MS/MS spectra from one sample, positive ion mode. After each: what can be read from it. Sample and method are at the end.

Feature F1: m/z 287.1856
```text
- {287.1855, 710} (C15H27O5+ precursor)
- {229.1438, 835} (C12H21O4+ loss of C3H6O)
- {193.1226, 230} (C12H17O2+ loss of C3H10O3)
- {189.1122, 399} (C9H17O4+ loss of C6H10O)
- {171.1017, 251} (C9H15O3+ loss of C6H12O2)
- {125.0963, 999} (C8H13O+ loss of C7H14O4)
- {107.0856, 299} (C8H11+ loss of C7H16O5)
- {97.1013, 830} (C7H13+ loss of C8H14O5)
- {90.9768, 387}
- {55.0548, 262} (C4H7+)
```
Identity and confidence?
Ion formula probably C15H27O5+. Estimated probability 0.76. Eluted at 3.5 min.

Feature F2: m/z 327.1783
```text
- {327.1782, 999} (C15H28NaO6+ precursor)
- {263.8761, 40}
- {215.1285, 188} (C11H19O4+ loss of C4H9NaO2)
- {141.0912, 72} (C8H13O2+ loss of C7H15NaO4)
- {123.0805, 105} (C8H11O+)
- {111.0442, 84} (C6H7O2+)
- {101.0596, 43} (C5H9O2+)
- {95.0856, 58} (C7H11+)
- {81.0701, 53} (C6H9+)
- {69.0703, 40} (C5H9+)
```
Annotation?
Ion C15H28NaO6+, likely [M+Na]+ of C15H28O6; structure open. Class: Fatty Acyls. Another ion of the same compound would help confirm this. Estimated probability 0.93. Eluted at 3.5 min.

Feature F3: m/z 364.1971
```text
- {216.1315, 124}
- {215.1282, 999} (C11H19O4+ loss of C5H11NO4)
- {201.1123, 143} (C10H17O4+ loss of C6H13NO4)
- {147.0654, 54} (C6H11O4+)
- {129.0548, 110} (C6H9O3+)
- {115.0391, 74} (C5H7O3+)
- {111.0443, 118} (C6H7O2+)
- {101.0599, 53} (C5H9O2+)
- {87.0442, 35}
- {69.0703, 82} (C5H9+)
```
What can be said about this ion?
Ion C16H30NO8+, likely [M+NH4]+ of C16H26O8; structure open. Estimated probability 1.00. Eluted at 3.5 min.

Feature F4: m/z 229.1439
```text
- {229.1438, 999} (C12H21O4+ precursor)
- {195.1382, 465}
- {177.1276, 181}
- {165.1277, 401} (C11H17O+ loss of CH2O2 + H2O)
- {147.1171, 788} (C11H15+ loss of CH6O4)
- {125.0963, 188}
- {123.1170, 176} (C9H15+ loss of C3H6O4)
- {121.1013, 219} (C9H13+ loss of C3H8O4)
- {119.0857, 196} (C9H11+ loss of C3H10O4)
- {81.0701, 308} (C6H9+ loss of C6H12O4)
```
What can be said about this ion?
[M+H]+ of C12H20O4. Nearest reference: FA 12:2;O2; the fit is partial. Co-elutes with F1, which gives this ion as a fragment: possibly formed in the source. Eluted at 3.5 min.

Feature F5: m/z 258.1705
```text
- {242.1471, 197}
- {241.1438, 999} (C13H21O4+ loss of NH3)
- {223.1332, 191} (C13H19O3+ loss of H2O + NH3)
- {205.1227, 255} (C13H17O2+ loss of 2 H2O + NH3)
- {195.1383, 82} (C12H19O2+ loss of CH5NO2)
- {177.1278, 85} (C12H17O+ loss of CH7NO3)
- {163.1118, 239} (C11H15O+ loss of C2H9NO3)
- {139.0755, 86} (C8H11O2+ loss of C5H13NO2)
- {135.1170, 205} (C10H15+ loss of C3H9NO4)
- {133.1014, 90} (C10H13+ loss of C3H11NO4)
```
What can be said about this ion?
Ion formula C13H24NO4+; adduct and structure open. Estimated probability 1.00. Eluted at 3.5 min.

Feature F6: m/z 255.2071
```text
- {255.2071, 999} (C14H27N2O2+ precursor)
- {225.1965, 555} (C13H25N2O+ loss of CH2O)
- {166.1675, 126}
- {165.1640, 987} (C12H21+ loss of C2H6N2O2)
- {149.0600, 140}
- {141.1024, 227} (C7H13N2O+ loss of C7H14O)
- {123.1171, 445} (C9H15+ loss of C5H12N2O2)
- {109.1014, 378} (C8H13+ loss of C6H14N2O2)
- {95.0857, 255} (C7H11+ loss of C7H16N2O2)
- {81.0703, 179} (C6H9+ loss of C8H18N2O2)
```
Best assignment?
Ion formula C14H27N2O2+; adduct and structure open. Estimated probability 0.95. Eluted at 3.5 min.

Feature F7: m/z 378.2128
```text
- {230.1472, 145}
- {229.1438, 999} (C12H21O4+ loss of C5H11NO4)
- {215.1283, 49} (C11H19O4+ loss of C6H13NO4)
- {201.1124, 97} (C10H17O4+ loss of C7H15NO4)
- {161.0810, 60} (C7H13O4+)
- {143.0705, 197} (C7H11O3+)
- {125.0599, 82} (C7H9O2+)
- {115.0391, 70} (C5H7O3+)
- {87.0443, 32}
- {69.0703, 131} (C5H9+)
```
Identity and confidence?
Ion C17H32NO8+, likely [M+NH4]+ of C17H28O8; structure open. Class: Carboxylic acids and derivatives. Estimated probability 0.93. Eluted at 3.7 min.
Chance of each structure for C17H28O8 [M+NH4]+: 15% CC(C)(COC(=O)CCCCCC(=O)O)COC(=O)CCCC(=O)O (in silico) | 85% other

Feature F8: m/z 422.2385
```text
- {387.2016, 999} (C19H31O8+ loss of H2O + NH3)
- {369.1916, 302} (C19H29O7+ loss of 2 H2O + NH3)
- {257.1750, 913} (C14H25O4+ loss of C5H11NO5)
- {199.0968, 325} (C10H15O4+)
- {189.1123, 330} (C9H17O4+)
- {171.1017, 411} (C9H15O3+)
- {125.0963, 557} (C8H13O+)
- {97.1014, 258} (C7H13+)
- {85.0288, 285} (C4H5O2+)
- {69.0703, 365} (C5H9+)
```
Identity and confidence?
Ion C19H36NO9+, likely [M+NH4]+ of C19H32O9; structure open. Estimated probability 0.96. Eluted at 3.7 min.

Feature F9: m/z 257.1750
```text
- {257.1750, 999} (C14H25O4+ precursor)
- {189.1123, 462} (C9H17O4+ loss of C5H8)
- {171.1018, 267} (C9H15O3+ loss of C5H10O)
- {125.0963, 659} (C8H13O+ loss of C6H12O3)
- {107.0856, 172} (C8H11+ loss of C6H14O4)
- {97.1013, 604} (C7H13+ loss of C7H12O4)
- {83.0858, 171} (C6H11+ loss of C8H14O4)
- {69.0703, 842} (C5H9+ loss of C9H16O4)
- {67.0547, 84} (C5H7+ loss of C9H18O4)
- {55.0548, 148} (C4H7+)
```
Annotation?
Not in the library, but it fragments like Azelaic acid (O=C(O)CCCCCCCC(=O)O) offset by +68.0626 = +C5H8. That gives C14H24O4 ([M+H]+). The scaffold is a hypothesis. Possibly an in-source product of F8. Eluted at 3.7 min.

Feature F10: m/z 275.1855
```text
- {258.1785, 169}
- {257.1750, 999} (C14H25O4+ loss of H2O)
- {189.1123, 697} (C9H17O4+ loss of C5H10O)
- {171.1018, 418} (C9H15O3+ loss of C5H12O2)
- {125.0963, 712} (C8H13O+ loss of C6H14O4)
- {107.0857, 140} (C8H11+ loss of C6H16O5)
- {97.1013, 511} (C7H13+ loss of C7H14O5)
- {83.0858, 121} (C6H11+ loss of C8H16O5)
- {69.0703, 322} (C5H9+)
- {55.0548, 97} (C4H7+)
```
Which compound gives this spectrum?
Ion C14H27O5+, likely [M+H]+ of C14H26O5; structure open. Estimated probability 0.99. Eluted at 3.7 min.
Chance of each structure for C14H26O5 [M+H]+: 30% neopentyl glycol azelate, CC(C)(CO)COC(=O)CCCCCCCC(=O)O | 9% 9-(5-hydroxypentoxy)-9-oxononanoic acid, O=C(O)CCCCCCCC(=O)OCCCCCO | 61% other

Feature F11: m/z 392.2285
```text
- {357.1913, 82} (C18H29O7+ loss of H2O + NH3)
- {230.1470, 133}
- {229.1438, 999} (C12H21O4+ loss of C6H13NO4)
- {215.1280, 293} (C11H19O4+ loss of C7H15NO4)
- {201.1121, 70} (C10H17O4+ loss of C8H17NO4)
- {161.0809, 55} (C7H13O4+)
- {149.0235, 260} (C8H5O3+)
- {143.0705, 196} (C7H11O3+)
- {125.0599, 74} (C7H9O2+)
- {69.0702, 107} (C5H9+)
```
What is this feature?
Ion C18H34NO8+, likely [M+NH4]+ of C18H30O8; structure open. Estimated probability 0.98. Eluted at 3.8 min.
Chance of each structure for C18H30O8 [M+NH4]+: 17% CC(C)(COC(=O)CCCCCC(=O)O)COC(=O)CCCCC(=O)O (in silico) | 3% CC(CCOC(=O)CCCCC(=O)O)CCOC(=O)CCCCC(=O)O | 80% other

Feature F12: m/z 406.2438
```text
- {371.2069, 150} (C19H31O7+ loss of H2O + NH3)
- {244.1627, 146}
- {243.1594, 999} (C13H23O4+ loss of C6H13NO4)
- {229.1437, 503} (C12H21O4+ loss of C7H15NO4)
- {215.1281, 198} (C11H19O4+ loss of C8H17NO4)
- {201.1122, 287} (C10H17O4+)
- {175.0967, 162} (C8H15O4+)
- {157.0862, 112} (C8H13O3+)
- {83.0858, 111} (C6H11+)
- {69.0702, 136} (C5H9+)
```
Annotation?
Ion C19H36NO8+, likely [M+NH4]+ of C19H32O8; structure open. Estimated probability 0.96. Eluted at 4.0 min.

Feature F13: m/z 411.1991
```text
- {411.1994, 999} (C19H32NaO8+ precursor)
- {251.1254, 40} (C12H20NaO4+ loss of C7H12O4)
- {229.1438, 61} (C12H21O4+ loss of C7H11NaO4)
- {223.0943, 25} (C10H16NaO4+ loss of C9H16O4)
- {211.0943, 101} (C9H16NaO4+)
- {201.1123, 43} (C10H17O4+)
- {189.1121, 23} (C9H17O4+)
- {183.0631, 132} (C7H12NaO4+)
- {143.0703, 24} (C7H11O3+)
- {125.0963, 17} (C8H13O+)
```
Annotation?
Ion C19H32NaO8+, likely [M+Na]+ of C19H32O8; structure open. Estimated probability 0.97. Eluted at 4.0 min.

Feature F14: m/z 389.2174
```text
- {258.1785, 158}
- {257.1750, 999} (C14H25O4+ loss of C5H8O4)
- {201.1123, 79} (C10H17O4+ loss of C9H16O4)
- {189.1123, 179} (C9H17O4+)
- {171.1017, 118} (C9H15O3+)
- {125.0963, 178} (C8H13O+)
- {115.0391, 94} (C5H7O3+)
- {97.1013, 120} (C7H13+)
- {87.0442, 70} (C4H7O2+)
- {69.0703, 197} (C5H9+)
```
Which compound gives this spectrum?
Ion C19H33O8+, likely [M+H]+ of C19H32O8; structure open. Estimated probability 0.96. Eluted at 4.1 min.
Chance of each structure for C19H32O8 [M+H]+: 17% CC(C)(COC(=O)CCCCCCCC(=O)O)COC(=O)CCCC(=O)O (in silico) | 83% other

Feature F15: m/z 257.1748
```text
- {257.1751, 999} (C14H25O4+ precursor)
- {189.1123, 352} (C9H17O4+ loss of C5H8)
- {171.1018, 174} (C9H15O3+ loss of C5H10O)
- {125.0963, 554} (C8H13O+ loss of C6H12O3)
- {107.0857, 145} (C8H11+ loss of C6H14O4)
- {97.1013, 444} (C7H13+ loss of C7H12O4)
- {83.0858, 146} (C6H11+ loss of C8H14O4)
- {69.0703, 704} (C5H9+ loss of C9H16O4)
- {67.0546, 87} (C5H7+ loss of C9H18O4)
- {55.0548, 117} (C4H7+)
```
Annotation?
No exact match. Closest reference: Azelaic acid, O=C(O)CCCCCCCC(=O)O ([M+H]+ 189.1121), shifted by +68.0626 (+C5H8). Formula C14H24O4, [M+H]+. The scaffold is a hypothesis. Possibly an in-source product of F14. Eluted at 4.1 min.

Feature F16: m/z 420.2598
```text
- {385.2225, 109} (C20H33O7+ loss of H2O + NH3)
- {258.1784, 163}
- {257.1750, 999} (C14H25O4+ loss of C6H13NO4)
- {229.1438, 149} (C12H21O4+ loss of C8H17NO4)
- {215.1281, 269} (C11H19O4+)
- {189.1123, 193} (C9H17O4+)
- {171.1017, 105} (C9H15O3+)
- {125.0963, 156} (C8H13O+)
- {97.1013, 96} (C7H13+)
- {69.0703, 173} (C5H9+)
```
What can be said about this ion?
Ion C20H38NO8+, likely [M+NH4]+ of C20H34O8; structure open. Estimated probability 0.99. Eluted at 4.2 min.
Chance of each structure for C20H34O8 [M+NH4]+: 21% CC(C)(COC(=O)CCCCCCCC(=O)O)COC(=O)CCCCC(=O)O (in silico) | 79% other

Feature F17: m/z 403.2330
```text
- {258.1785, 173}
- {257.1750, 999} (C14H25O4+ loss of C6H10O4)
- {215.1281, 162} (C11H19O4+ loss of C9H16O4)
- {189.1123, 192} (C9H17O4+)
- {171.1018, 113} (C9H15O3+)
- {129.0548, 51} (C6H9O3+)
- {125.0963, 199} (C8H13O+)
- {111.0442, 87} (C6H7O2+)
- {97.1013, 122} (C7H13+)
- {69.0703, 224} (C5H9+)
```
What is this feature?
Ion C20H35O8+, likely [M+H]+ of C20H34O8; structure open. Estimated probability 0.99. Eluted at 4.2 min.
Chance of each structure for C20H34O8 [M+H]+: 18% CC(C)(COC(=O)CCCCCCCC(=O)O)COC(=O)CCCCC(=O)O (in silico) | 82% other

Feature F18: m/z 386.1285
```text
- {386.1286, 999} (C18H20N5O3S+ precursor)
- {293.0708, 53} (C12H13N4O3S+ loss of C6H7N)
- {231.1245, 309} (C12H15N4O+ loss of C6H5NO2S)
- {230.1170, 292} (C14H16NO2+ loss of C4H4N4OS)
- {229.1087, 719} (C12H13N4O+ loss of C6H7NO2S)
- {215.0928, 42} (C11H11N4O+ loss of C7H9NO2S)
- {202.0976, 45} (C11H12N3O+ loss of C7H8N2O2S)
- {156.0114, 133} (C6H6NO2S+)
- {108.0445, 75} (C6H6NO+)
- {90.9767, 66}
```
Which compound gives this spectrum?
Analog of Sulfapyrazole (Cc1cc(NS(=O)(=O)c2ccc(N)cc2)n(-c2ccccc2)n1); mass difference +57.0215, +C2H3NO. That gives C18H19N5O3S ([M+H]+). The link is tentative. Eluted at 4.4 min.

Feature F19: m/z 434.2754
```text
- {399.2383, 435} (C21H35O7+ loss of H2O + NH3)
- {258.1785, 147}
- {257.1750, 999} (C14H25O4+ loss of C7H15NO4)
- {229.1438, 525} (C12H21O4+)
- {189.1123, 282} (C9H17O4+)
- {171.1018, 156} (C9H15O3+)
- {143.0705, 307} (C7H11O3+)
- {125.0963, 219} (C8H13O+)
- {97.1013, 130} (C7H13+)
- {69.0703, 321} (C5H9+)
```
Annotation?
Ion C21H40NO8+, likely [M+NH4]+ of C21H36O8; structure open. Estimated probability 0.99. Eluted at 4.4 min.
Chance of each structure for C21H36O8 [M+NH4]+: 21% CC(C)(COC(=O)CCCCCCCC(=O)O)COC(=O)CCCCCC(=O)O (in silico) | 79% other

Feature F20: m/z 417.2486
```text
- {399.2383, 306} (C21H35O7+ loss of H2O)
- {258.1784, 161}
- {257.1750, 999} (C14H25O4+ loss of C7H12O4)
- {229.1438, 586} (C12H21O4+ loss of C9H16O4)
- {189.1124, 335} (C9H17O4+)
- {171.1017, 145} (C9H15O3+)
- {143.0705, 396} (C7H11O3+)
- {125.0963, 284} (C8H13O+)
- {97.1013, 208} (C7H13+)
- {69.0703, 439} (C5H9+)
```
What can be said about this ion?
Ion C21H37O8+, likely [M+H]+ of C21H36O8; structure open. Estimated probability 0.98. Eluted at 4.4 min.
Chance of each structure for C21H36O8 [M+H]+: 18% CC(C)(COC(=O)CCCCCCCC(=O)O)COC(=O)CCCCCC(=O)O (in silico) | 82% other

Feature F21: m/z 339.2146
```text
- {339.2147, 999} (C17H32NaO5+ precursor)
- {245.9801, 10}
- {212.0980, 52}
- {211.0943, 425} (C9H16NaO4+ loss of C8H16O)
- {179.1859, 9}
- {135.1175, 11}
- {110.8613, 11}
- {91.8936, 14}
- {90.9767, 28}
- {89.1039, 10}
```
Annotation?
Ion C17H32NaO5+, likely [M+Na]+ of C17H32O5; structure open. Estimated probability 0.95. Eluted at 4.5 min.
Chance of each structure for C17H32O5 [M+Na]+: 11% CCC(CCC(C)O)COC(=O)CCCCCCCC(=O)O (in silico) | 6% O=C(O)CCCCCCCC(=O)OCCCCCCCCO (in silico) | 83% other

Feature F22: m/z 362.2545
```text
- {189.1123, 999} (C9H17O4+ loss of C9H19NO2)
- {171.1018, 525} (C9H15O3+ loss of C9H21NO3)
- {157.1225, 615} (C9H17O2+)
- {139.1120, 626} (C9H15O+)
- {125.0963, 251} (C8H13O+)
- {121.1013, 146} (C9H13+)
- {97.1013, 205} (C7H13+)
- {97.0649, 105} (C6H9O+)
- {90.9767, 129}
- {81.0701, 89} (C6H9+)
```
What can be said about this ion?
Ion C18H36NO6+, likely [M+NH4]+ of C18H32O6; structure open. Class: Fatty Acyls. Estimated probability 0.99. Eluted at 4.5 min.

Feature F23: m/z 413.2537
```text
- {413.2540, 718} (C22H37O7+ precursor)
- {189.1122, 630} (C9H17O4+)
- {175.0968, 687} (C8H15O4+)
- {171.1015, 396} (C9H15O3+)
- {157.0862, 698} (C8H13O3+)
- {125.0963, 841} (C8H13O+)
- {111.0806, 500} (C7H11O+)
- {97.1013, 619} (C7H13+)
- {83.0857, 999} (C6H11+)
- {69.0702, 822} (C5H9+)
```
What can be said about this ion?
Ion formula probably C22H37O7+. Another ion of the same compound would help confirm this. Estimated probability 0.71. Eluted at 4.6 min.

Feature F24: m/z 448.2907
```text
- {413.2537, 687} (C22H37O7+ loss of H2O + NH3)
- {257.1750, 999} (C14H25O4+ loss of C8H17NO4)
- {243.1594, 818} (C13H23O4+)
- {189.1122, 332} (C9H17O4+)
- {175.0967, 362} (C8H15O4+)
- {171.1017, 207} (C9H15O3+)
- {157.0861, 271} (C8H13O3+)
- {125.0963, 295} (C8H13O+)
- {83.0857, 320} (C6H11+)
- {69.0702, 376} (C5H9+)
```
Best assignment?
Ion C22H42NO8+, likely [M+NH4]+ of C22H38O8; structure open. Estimated probability 0.98. Eluted at 4.6 min.
Chance of each structure for C22H38O8 [M+NH4]+: 12% CC(C)(COC(=O)CCCCCCCC(=O)O)COC(=O)CCCCCCC(=O)O (in silico) | 4% 9-[4-(8-carboxyoctanoyloxy)butoxy]-9-oxononanoic acid, O=C(O)CCCCCCCC(=O)OCCCCOC(=O)CCCCCCCC(=O)O | 84% other

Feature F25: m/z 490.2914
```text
- {431.2178, 215} (C19H37NaO7P+ loss of C3H9N)
- {285.2424, 84} (C17H33O3+)
- {184.0737, 168}
- {146.9815, 99} (C2H5NaO4P+)
- {133.0861, 84}
- {104.1071, 999} (C5H14NO+)
- {90.9769, 92}
- {89.0598, 173}
- {86.0966, 165} (C5H12N+)
- {74.0967, 105}
```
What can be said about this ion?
[M+Na]+ of C22H46NO7P. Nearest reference: LPC 14:0; the fit is partial. Branching and the place of the chain on the backbone are not determined. Eluted at 4.6 min.

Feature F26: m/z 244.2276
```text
- {227.2008, 547} (C14H27O2+ loss of NH3)
- {226.1801, 288}
- {191.1795, 617} (C14H23+ loss of 2 H2O + NH3)
- {151.1484, 415} (C11H19+ loss of C3H11NO2)
- {149.1327, 223} (C11H17+ loss of C3H13NO2)
- {135.1171, 214}
- {123.1169, 195} (C9H15+ loss of C5H15NO2)
- {109.1013, 252} (C8H13+ loss of C6H17NO2)
- {95.0856, 451} (C7H11+ loss of C7H19NO2)
- {62.0605, 999} (C2H8NO+ loss of C12H22O)
```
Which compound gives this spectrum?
[M+H]+ of NAE 12:0, C14H29NO2 (rule-based lipid annotation). Eluted at 4.7 min.

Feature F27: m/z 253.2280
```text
- {253.2277, 999} (C15H29N2O+ precursor)
- {193.1954, 79} (C14H25+ loss of CH4N2O)
- {183.1495, 38} (C10H19N2O+ loss of C5H10)
- {163.0758, 25}
- {137.1325, 26} (C10H17+ loss of C5H12N2O)
- {123.1170, 37} (C9H15+ loss of C6H14N2O)
- {109.1013, 87} (C8H13+ loss of C7H16N2O)
- {95.0856, 29} (C7H11+ loss of C8H18N2O)
- {83.0858, 32} (C6H11+ loss of C9H18N2O)
- {73.0400, 146} (C2H5N2O+ loss of C13H24)
```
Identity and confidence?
Ion formula C15H29N2O+; adduct and structure open. Estimated probability 0.97. Eluted at 4.8 min.

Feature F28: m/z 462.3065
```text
- {428.2729, 88}
- {427.2696, 303} (C23H39O7+ loss of H2O + NH3)
- {258.1785, 166}
- {257.1751, 999} (C14H25O4+)
- {239.1645, 67} (C14H23O3+)
- {189.1123, 327} (C9H17O4+)
- {171.1018, 203} (C9H15O3+)
- {125.0963, 337} (C8H13O+)
- {97.1013, 240} (C7H13+)
- {69.0703, 203} (C5H9+)
```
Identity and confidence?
Ion C23H44NO8+, likely [M+NH4]+ of C23H40O8; structure open. Estimated probability 0.98. Eluted at 4.8 min.
Chance of each structure for C23H40O8 [M+NH4]+: 13% CC(C)(COC(=O)CCCCCCCC(=O)O)COC(=O)CCCCCCCC(=O)O (in silico) | 3% O=C(O)CCCCCCCC(=O)OCCCCCOC(=O)CCCCCCCC(=O)O (in silico) | 84% other

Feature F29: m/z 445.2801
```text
- {427.2696, 276} (C23H39O7+ loss of H2O)
- {258.1786, 131}
- {257.1751, 999} (C14H25O4+ loss of C9H16O4)
- {239.1646, 87} (C14H23O3+)
- {189.1123, 484} (C9H17O4+)
- {171.1018, 259} (C9H15O3+)
- {125.0963, 460} (C8H13O+)
- {107.0858, 87} (C8H11+)
- {97.1013, 346} (C7H13+)
- {69.0703, 317} (C5H9+)
```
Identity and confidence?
Ion C23H41O8+, likely [M+H]+ of C23H40O8; structure open. Estimated probability 0.97. Eluted at 4.8 min.
Chance of each structure for C23H40O8 [M+H]+: 14% CC(C)(COC(=O)CCCCCCCC(=O)O)COC(=O)CCCCCCCC(=O)O (in silico) | 86% other

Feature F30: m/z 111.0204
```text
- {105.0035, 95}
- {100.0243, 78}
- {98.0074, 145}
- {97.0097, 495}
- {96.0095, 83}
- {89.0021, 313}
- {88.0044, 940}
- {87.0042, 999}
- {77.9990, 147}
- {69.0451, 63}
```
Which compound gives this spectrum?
Unknown. Eluted at 4.8 min.

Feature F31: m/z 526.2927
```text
- {386.2774, 323}
- {385.2741, 999} (C25H37O3+ loss of C2H8NO4P)
- {119.0857, 222} (C9H11+)
- {105.0700, 269} (C8H9+)
- {95.0856, 245} (C7H11+)
- {93.0700, 344} (C7H9+)
- {91.0543, 349} (C7H7+)
- {81.0701, 289} (C6H9+)
- {79.0545, 351} (C6H7+)
- {67.0547, 377} (C5H7+)
```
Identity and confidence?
lysophosphatidylethanolamine; LPE 22:6; C27H44NO7P; [M+H]+. Eluted at 4.8 min.

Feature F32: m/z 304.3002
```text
- {304.3002, 999} (C21H38N+ precursor)
- {213.2407, 32}
- {212.2375, 247} (C14H30N+ loss of C7H8)
- {199.1696, 11}
- {92.0577, 34}
- {91.0543, 500} (C7H7+)
- {90.9766, 11}
- {58.0657, 181} (C3H8N+)
```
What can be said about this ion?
Ion formula C21H38N+; adduct and structure open. Estimated probability 1.00. Eluted at 4.9 min.

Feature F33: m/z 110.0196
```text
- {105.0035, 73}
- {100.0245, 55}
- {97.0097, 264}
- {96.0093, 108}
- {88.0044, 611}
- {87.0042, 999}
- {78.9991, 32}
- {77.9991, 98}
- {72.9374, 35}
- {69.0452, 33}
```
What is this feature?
Not annotated. Eluted at 4.9 min.

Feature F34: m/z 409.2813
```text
- {393.2581, 269}
- {392.2549, 999} (C21H34N3O4+ loss of NH3)
- {375.2475, 138}
- {374.2443, 556} (C21H32N3O3+ loss of H2O + NH3)
- {309.2009, 139}
- {308.1972, 917} (C16H26N3O3+ loss of C5H11NO)
- {290.1873, 24}
- {224.1396, 110} (C11H18N3O2+ loss of C10H19NO2)
- {207.1129, 158} (C11H15N2O2+)
- {57.0704, 760} (C4H9+)
```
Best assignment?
Ion formula probably C21H37N4O4+. Estimated probability 0.57. Eluted at 5.0 min.

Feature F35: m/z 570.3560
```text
- {185.0770, 56}
- {184.0735, 998} (C5H15NO4P+)
- {125.0000, 93} (C2H6O4P+)
- {105.1105, 56}
- {104.1071, 999} (C5H14NO+)
- {86.0966, 256} (C5H12N+)
- {60.0813, 63} (C3H10N+)
```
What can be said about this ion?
LPC 22:5, C30H52NO7P, [M+H]+; lysophosphatidylcholine by its class-specific fragments. Eluted at 5.0 min.

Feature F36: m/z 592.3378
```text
- {326.0380, 75}
- {325.0385, 101}
- {307.0283, 75}
- {146.9826, 73} (C2H5NaO4P+)
- {104.1071, 999} (C5H14NO+)
- {89.0599, 123}
- {86.0966, 377} (C5H12N+)
- {60.0812, 72} (C3H10N+)
- {59.0735, 86}
- {59.0497, 86} (C3H7O+)
```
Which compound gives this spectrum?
Lipid LPC 22:5 (C30H52NO7P, [M+Na]+); chains and positions are not fixed. Another ion of the same compound would help confirm this. Estimated probability 0.90. Eluted at 5.1 min.

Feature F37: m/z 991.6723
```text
- {497.3436, 23}
- {496.3402, 95} (C24H51NO7P+)
- {478.3296, 24}
- {185.0768, 41}
- {184.0735, 924} (C5H15NO4P+)
- {125.0000, 52} (C2H6O4P+)
- {105.1104, 42}
- {104.1071, 999} (C5H14NO+)
- {86.0966, 173} (C5H12N+)
- {60.0813, 51} (C3H10N+)
```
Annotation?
Ion formula C48H101N2O14P2+; adduct and structure open. Estimated probability 0.98. Eluted at 5.1 min.

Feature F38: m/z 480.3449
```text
- {480.3455, 216} (C24H51NO6P+ precursor)
- {240.0998, 93} (C8H19NO5P+)
- {184.0735, 258} (C5H15NO4P+)
- {181.0261, 112} (C5H10O5P+)
- {125.0000, 218} (C2H6O4P+)
- {105.1104, 42}
- {104.1071, 999} (C5H14NO+)
- {86.0966, 361} (C5H12N+)
- {71.0733, 23}
- {60.0813, 75} (C3H10N+)
```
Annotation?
Ion formula C24H51NO6P+; adduct and structure open. Estimated probability 1.00. Eluted at 5.2 min.

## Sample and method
Organism: Mus musculus
Mass spectrometer: Q Exactive
Preparation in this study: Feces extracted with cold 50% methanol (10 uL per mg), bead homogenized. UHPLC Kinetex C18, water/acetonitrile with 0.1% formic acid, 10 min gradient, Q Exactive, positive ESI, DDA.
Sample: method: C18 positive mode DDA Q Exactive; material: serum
Title: Maternal Infant Mouse Antibiotics
